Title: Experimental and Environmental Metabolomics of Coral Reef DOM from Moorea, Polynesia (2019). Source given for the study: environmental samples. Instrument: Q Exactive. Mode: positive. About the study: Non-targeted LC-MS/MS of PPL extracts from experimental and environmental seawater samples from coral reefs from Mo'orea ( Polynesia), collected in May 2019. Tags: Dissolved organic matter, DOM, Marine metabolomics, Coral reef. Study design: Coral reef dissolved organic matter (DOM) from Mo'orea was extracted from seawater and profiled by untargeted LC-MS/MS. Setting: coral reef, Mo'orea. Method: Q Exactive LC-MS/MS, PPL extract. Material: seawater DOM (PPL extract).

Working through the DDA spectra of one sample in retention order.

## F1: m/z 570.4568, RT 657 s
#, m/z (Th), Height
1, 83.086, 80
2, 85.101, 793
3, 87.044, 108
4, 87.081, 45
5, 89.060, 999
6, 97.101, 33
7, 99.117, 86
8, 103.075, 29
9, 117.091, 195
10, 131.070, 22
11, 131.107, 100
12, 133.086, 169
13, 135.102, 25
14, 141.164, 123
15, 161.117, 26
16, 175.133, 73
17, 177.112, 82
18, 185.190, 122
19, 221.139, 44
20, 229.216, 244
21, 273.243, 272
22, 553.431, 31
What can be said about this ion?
Ion C29H64NO9+, likely [M+NH4]+ of C29H60O9; structure open. Class: Organooxygen compounds. Confidence 1.00.
Peak formulas, by exact mass: 273.243 = C16H33O3+ | 229.216 = C14H29O2+ | 221.139 = C10H21O5+ | 185.190 = C12H25O+ | 177.112 = C8H17O4+ | 175.133 = C9H19O3+ | 141.164 = C10H21+ | 133.086 = C6H13O3+ | 131.107 = C7H15O2+ | 117.091 = C6H13O2+ | 99.117 = C7H15+ | 89.060 = C4H9O2+ | 87.081 = C5H11O+ | 87.044 = C4H7O2+ | 85.101 = C6H13+ | 83.086 = C6H11+

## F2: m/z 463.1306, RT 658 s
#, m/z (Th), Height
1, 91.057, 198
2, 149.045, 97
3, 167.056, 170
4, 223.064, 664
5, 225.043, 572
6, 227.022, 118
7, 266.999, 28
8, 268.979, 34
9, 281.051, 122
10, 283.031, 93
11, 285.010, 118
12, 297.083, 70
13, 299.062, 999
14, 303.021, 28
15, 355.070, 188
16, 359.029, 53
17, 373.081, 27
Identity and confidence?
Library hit: CC1CN(c2ccc(OC(F)(F)F)cc2)CC(C)N1S(=O)(=O)c1cccc2c1CC(C(=O)O)C2; C23H25F3N2O5S; [M+H-2H2O]+.
Peak formulas, by exact mass: 359.029 = C17H9F2N2O3S+ | 303.021 = C15H6F3N2S+ | 299.062 = C16H9F2N2O2+ | 91.057 = C4H11S+

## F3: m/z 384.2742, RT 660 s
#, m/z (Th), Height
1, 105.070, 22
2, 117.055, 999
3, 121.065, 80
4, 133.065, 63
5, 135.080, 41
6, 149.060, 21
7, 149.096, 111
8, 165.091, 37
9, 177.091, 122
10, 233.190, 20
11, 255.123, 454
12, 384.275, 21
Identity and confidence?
The ion is C21H38NO5+. Class: Benzene and substituted derivatives. Confidence 1.00.
Peak formulas, by exact mass: 384.275 = C21H38NO5+ (precursor) | 255.123 = C13H19O5+ | 177.091 = C11H13O2+ | 149.096 = C10H13O+ | 135.080 = C9H11O+ | 133.065 = C9H9O+ | 121.065 = C8H9O+ | 117.055 = C5H9O3+

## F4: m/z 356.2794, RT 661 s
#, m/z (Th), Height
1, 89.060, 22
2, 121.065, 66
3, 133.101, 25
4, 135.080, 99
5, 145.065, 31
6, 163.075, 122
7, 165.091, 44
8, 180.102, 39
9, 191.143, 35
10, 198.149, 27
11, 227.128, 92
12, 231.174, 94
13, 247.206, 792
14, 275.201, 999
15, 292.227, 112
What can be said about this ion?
Best ion formula, uncertain: C20H38NO4+. Confidence 0.89.
Peak formulas, by exact mass: 292.227 = C18H30NO2+ (loss of C2H8O2) | 275.201 = C18H27O2+ (loss of C2H11NO2) | 247.206 = C17H27O+ | 227.128 = C12H19O4+ | 165.091 = C10H13O2+ | 163.075 = C10H11O2+ | 135.080 = C9H11O+ | 121.065 = C8H9O+

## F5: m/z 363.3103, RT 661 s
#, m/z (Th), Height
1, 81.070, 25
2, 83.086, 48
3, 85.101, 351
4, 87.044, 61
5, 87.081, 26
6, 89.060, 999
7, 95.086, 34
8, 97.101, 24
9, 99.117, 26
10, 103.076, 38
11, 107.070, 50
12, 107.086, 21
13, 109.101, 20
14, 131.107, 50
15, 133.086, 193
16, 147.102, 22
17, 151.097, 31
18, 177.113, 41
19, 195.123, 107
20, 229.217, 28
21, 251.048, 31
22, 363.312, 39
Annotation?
The ion is C20H43O5+. Class: Organooxygen compounds. Confidence 1.00.
Peak formulas, by exact mass: 363.312 = C20H43O5+ (precursor) | 195.123 = C8H19O5+ | 131.107 = C7H15O2+ | 107.070 = C4H11O3+ | 87.044 = C4H7O2+ | 85.101 = C6H13+ | 83.086 = C6H11+

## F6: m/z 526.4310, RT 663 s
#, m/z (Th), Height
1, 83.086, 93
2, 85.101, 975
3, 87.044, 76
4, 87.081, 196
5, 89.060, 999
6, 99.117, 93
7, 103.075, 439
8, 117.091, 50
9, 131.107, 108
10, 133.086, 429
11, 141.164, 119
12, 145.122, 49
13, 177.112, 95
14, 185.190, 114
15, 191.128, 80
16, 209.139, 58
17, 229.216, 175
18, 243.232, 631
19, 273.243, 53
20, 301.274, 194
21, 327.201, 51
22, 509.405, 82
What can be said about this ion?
Ion C27H60NO8+, likely [M+NH4]+ of C27H56O8; structure open. Class: Organooxygen compounds. Confidence 0.96.
Chance of each structure for C27H56O8 [M+NH4]+: CCCCCCCCCCOCCOCCOCCOCCOCCOCCOCCOC(C)C, p=0.12 | none of these, p=0.88
Peak formulas, by exact mass: 509.405 = C27H57O8+ (loss of NH3) | 327.201 = C14H31O8+ | 273.243 = C16H33O3+ | 243.232 = C15H31O2+ | 229.216 = C14H29O2+ | 209.139 = C9H21O5+ | 191.128 = C9H19O4+ | 185.190 = C12H25O+ | 145.122 = C8H17O2+ | 141.164 = C10H21+ | 131.107 = C7H15O2+ | 117.091 = C6H13O2+ | 103.075 = C5H11O2+ | 99.117 = C7H15+ | 87.081 = C5H11O+ | 87.044 = C4H7O2+ | 85.101 = C6H13+ | 83.086 = C6H11+

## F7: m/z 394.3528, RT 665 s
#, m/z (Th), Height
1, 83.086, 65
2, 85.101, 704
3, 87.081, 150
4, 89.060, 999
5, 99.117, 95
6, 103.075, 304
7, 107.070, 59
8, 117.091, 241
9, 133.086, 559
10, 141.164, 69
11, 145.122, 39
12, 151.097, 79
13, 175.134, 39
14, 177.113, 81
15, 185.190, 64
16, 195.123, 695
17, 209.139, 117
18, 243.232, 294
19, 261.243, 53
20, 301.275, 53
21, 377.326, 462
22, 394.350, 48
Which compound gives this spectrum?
Ion C21H48NO5+, likely [M+NH4]+ of C21H44O5; structure open. Class: Organooxygen compounds. Confidence 0.95.
Chance of each structure for C21H44O5 [M+NH4]+: 2-[2-[2-(2-tridecoxyethoxy)ethoxy]ethoxy]ethanol, CCCCCCCCCCCCCOCCOCCOCCOCCO, p=0.27 | CCCCCCCCCCCCOCCCOCCOCCOCCO (in silico), p=0.04 | none of these, p=0.69
Peak formulas, by exact mass: 394.350 = C21H48NO5+ (precursor) | 377.326 = C21H45O5+ (loss of NH3) | 301.275 = C18H37O3+ (loss of C3H11NO2) | 261.243 = C15H33O3+ | 209.139 = C9H21O5+ | 195.123 = C8H19O5+ | 185.190 = C12H25O+ | 151.097 = C6H15O4+ | 141.164 = C10H21+ | 117.091 = C6H13O2+ | 107.070 = C4H11O3+ | 103.075 = C5H11O2+ | 99.117 = C7H15+ | 87.081 = C5H11O+ | 85.101 = C6H13+ | 83.086 = C6H11+

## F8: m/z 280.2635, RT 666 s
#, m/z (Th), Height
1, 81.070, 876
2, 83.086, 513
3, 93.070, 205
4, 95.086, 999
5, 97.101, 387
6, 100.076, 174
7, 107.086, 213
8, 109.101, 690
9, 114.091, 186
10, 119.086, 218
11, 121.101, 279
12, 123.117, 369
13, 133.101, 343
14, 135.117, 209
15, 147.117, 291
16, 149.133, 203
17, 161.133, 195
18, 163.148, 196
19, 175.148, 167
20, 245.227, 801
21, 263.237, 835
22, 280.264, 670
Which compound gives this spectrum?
The ion is C18H34NO+. Class: Fatty Acyls. Confidence 0.99.
Peak formulas, by exact mass: 280.264 = C18H34NO+ (precursor) | 263.237 = C18H31O+ (loss of NH3) | 245.227 = C18H29+ (loss of H2O + NH3) | 163.148 = C12H19+ | 149.133 = C11H17+ | 147.117 = C11H15+ | 135.117 = C10H15+ | 133.101 = C10H13+ | 123.117 = C9H15+ | 121.101 = C9H13+ | 119.086 = C9H11+ | 114.091 = C6H12NO+ | 109.101 = C8H13+ | 107.086 = C8H11+ | 100.076 = C5H10NO+ | 97.101 = C7H13+ | 95.086 = C7H11+ | 93.070 = C7H9+ | 83.086 = C6H11+ | 81.070 = C6H9+

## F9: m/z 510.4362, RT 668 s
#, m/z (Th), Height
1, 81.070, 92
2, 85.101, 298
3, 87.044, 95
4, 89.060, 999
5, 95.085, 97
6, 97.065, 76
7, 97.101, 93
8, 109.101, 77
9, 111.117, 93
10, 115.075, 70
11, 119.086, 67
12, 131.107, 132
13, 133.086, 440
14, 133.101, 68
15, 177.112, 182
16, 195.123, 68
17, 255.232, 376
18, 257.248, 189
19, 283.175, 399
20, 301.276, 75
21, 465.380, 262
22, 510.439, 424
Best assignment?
Ion C27H60NO7+, likely [M+NH4]+ of C27H56O7; structure open. Class: Organooxygen compounds. Confidence 0.94.
Chance of each structure for C27H56O7 [M+NH4]+: CCCCCCCCCCCCCCCOCCOCCOCCOCCOCCOCCO, p=0.46 | none of these, p=0.54
Peak formulas, by exact mass: 510.439 = C27H60NO7+ (precursor) | 465.380 = C25H53O7+ (loss of C2H7N) | 283.175 = C12H27O7+ | 257.248 = C16H33O2+ | 255.232 = C16H31O2+ | 195.123 = C8H19O5+ | 133.101 = C10H13+ | 131.107 = C7H15O2+ | 119.086 = C9H11+ | 115.075 = C6H11O2+ | 111.117 = C8H15+ | 109.101 = C8H13+ | 97.101 = C7H13+ | 97.065 = C6H9O+ | 95.085 = C7H11+ | 87.044 = C4H7O2+ | 85.101 = C6H13+ | 81.070 = C6H9+

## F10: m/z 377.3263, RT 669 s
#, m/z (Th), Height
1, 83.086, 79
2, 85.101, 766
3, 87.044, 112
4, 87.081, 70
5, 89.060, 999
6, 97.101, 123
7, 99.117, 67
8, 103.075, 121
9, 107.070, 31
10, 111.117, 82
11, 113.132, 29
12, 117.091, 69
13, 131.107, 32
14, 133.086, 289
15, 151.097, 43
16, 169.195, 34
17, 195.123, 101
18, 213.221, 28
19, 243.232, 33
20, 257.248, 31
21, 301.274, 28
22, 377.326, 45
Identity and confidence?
The ion is C21H45O5+. Class: Organooxygen compounds. Confidence 1.00. Co-elutes with F7, which gives this ion as a fragment: possibly formed in the source.
Peak formulas, by exact mass: 377.326 = C21H45O5+ (precursor) | 195.123 = C8H19O5+ | 151.097 = C6H15O4+ | 117.091 = C6H13O2+ | 111.117 = C8H15+ | 103.075 = C5H11O2+ | 99.117 = C7H15+ | 97.101 = C7H13+ | 87.081 = C5H11O+ | 87.044 = C4H7O2+ | 85.101 = C6H13+ | 83.086 = C6H11+

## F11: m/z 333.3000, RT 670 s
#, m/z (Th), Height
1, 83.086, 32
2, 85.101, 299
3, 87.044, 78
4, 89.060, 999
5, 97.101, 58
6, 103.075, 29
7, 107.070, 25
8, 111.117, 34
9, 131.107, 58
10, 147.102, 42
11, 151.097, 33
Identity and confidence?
The ion is C19H41O4+. Class: Organooxygen compounds. May be an in-source fragment. Confidence 0.99.
Peak formulas, by exact mass: 147.102 = C7H15O3+ | 131.107 = C7H15O2+ | 97.101 = C7H13+ | 87.044 = C4H7O2+ | 85.101 = C6H13+

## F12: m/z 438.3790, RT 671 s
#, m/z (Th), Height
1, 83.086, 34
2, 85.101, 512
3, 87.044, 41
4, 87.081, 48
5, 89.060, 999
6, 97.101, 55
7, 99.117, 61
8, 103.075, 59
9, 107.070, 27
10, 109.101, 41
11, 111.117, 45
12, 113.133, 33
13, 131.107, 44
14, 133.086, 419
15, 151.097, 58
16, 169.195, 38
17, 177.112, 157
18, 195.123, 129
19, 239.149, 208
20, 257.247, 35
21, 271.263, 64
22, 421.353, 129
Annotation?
Ion C23H52NO6+, likely [M+NH4]+ of C23H48O6; structure open. Class: Organooxygen compounds. Confidence 0.97.
Chance of each structure for C23H48O6 [M+NH4]+: 2-[2-[2-[2-(2-tridecoxyethoxy)ethoxy]ethoxy]ethoxy]ethanol, CCCCCCCCCCCCCOCCOCCOCCOCCOCCO, p=0.30 | none of these, p=0.70
Peak formulas, by exact mass: 421.353 = C23H49O6+ (loss of NH3) | 239.149 = C10H23O6+ | 195.123 = C8H19O5+ | 151.097 = C6H15O4+ | 131.107 = C7H15O2+ | 111.117 = C8H15+ | 109.101 = C8H13+ | 103.075 = C5H11O2+ | 99.117 = C7H15+ | 97.101 = C7H13+ | 87.081 = C5H11O+ | 87.044 = C4H7O2+ | 85.101 = C6H13+
